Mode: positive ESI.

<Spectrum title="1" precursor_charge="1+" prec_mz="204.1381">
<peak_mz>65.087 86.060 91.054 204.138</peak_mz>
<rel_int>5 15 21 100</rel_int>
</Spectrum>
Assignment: C13H18NO+; most likely C13H17NO as [M+H]+. No structure assigned. Observed at 259 s.
Assigned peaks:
  86.060: C4H8NO+
  91.054: C7H7+
  204.138: C13H18NO+ (precursor)

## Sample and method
Source given for the study: environmental samples
Mass spectrometer: Q Exactive
Study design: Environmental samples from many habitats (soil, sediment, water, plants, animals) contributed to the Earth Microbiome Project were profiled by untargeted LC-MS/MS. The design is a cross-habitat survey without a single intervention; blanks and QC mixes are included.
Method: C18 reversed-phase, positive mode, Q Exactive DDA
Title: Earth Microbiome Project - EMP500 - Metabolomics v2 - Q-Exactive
Tags: Earth Microbiome Project, Sequencing, Soil, Sediment, Animal, Water
Accession: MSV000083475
